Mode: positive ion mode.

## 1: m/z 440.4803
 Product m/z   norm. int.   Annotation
     282.315            6   C19H40N+
     300.325          100  C19H42NO+
     328.356           84  C21H46NO+
     338.377           13   C23H48N+
     356.388           98 C23H50NO+ (loss of C6H12)
     370.403            5 C24H52NO+ (loss of C5H10)
     384.419            7 C25H54NO+ (loss of C4H8)
     440.481            7 C29H62NO+ precursor
What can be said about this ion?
Level 4: C29H61NO | [M+H]+. Elutes at 70.6 min.

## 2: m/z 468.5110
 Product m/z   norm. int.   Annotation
     282.315            6   C19H40N+
     338.377           74   C23H48N+
     339.384            5
     340.393           34   C23H50N+
     356.388          100  C23H50NO+
     412.450           11 C27H58NO+ (loss of C4H8)
     424.486            4 C29H62N+ (loss of C2H4O)
     468.512           77 C31H66NO+ precursor
Identity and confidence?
Ion C31H66NO+, likely [M]+ of C31H66NO; structure open. (p = 0.85). Elutes at 70.9 min.

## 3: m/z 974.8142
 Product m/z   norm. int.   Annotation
      91.054           84      C7H7+
      93.069           63      C7H9+
      95.085          100     C7H11+
     105.069           76      C8H9+
     107.085           48     C8H11+
     109.101           67     C8H13+
     117.070           47      C9H9+
     119.085           70     C9H11+
     121.101           82     C9H13+
     123.116           32     C9H15+
     131.085           67    C10H11+
     133.101           64    C10H13+
     135.116           57    C10H15+
     145.101           51    C11H13+
     147.116           33    C11H15+
     149.132           28    C11H17+
     159.116           33    C12H15+
     173.132           27    C13H17+
     201.164           29    C15H21+
     203.179           49    C15H23+
     339.288           33  C21H39O3+
     626.522           36 C41H70O4+•
     627.532           27  C41H71O4+
     628.535           47
     630.552           31
     652.536           29
     654.552           42
     676.537           29 C45H72O4+•
Best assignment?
Composition C63H108NO6+; not identified further. Likely class: Glycerolipids. (p = 1.00). Elutes at 71.1 min.

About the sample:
Organism: Homo sapiens
Acquired on: LTQ Orbitrap Velos
Time: 36 h
Method: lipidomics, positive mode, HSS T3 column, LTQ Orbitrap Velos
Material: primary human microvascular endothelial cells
Extract: MPLEx chloroform phase (lipids)
Treatment: mock infection
Dataset: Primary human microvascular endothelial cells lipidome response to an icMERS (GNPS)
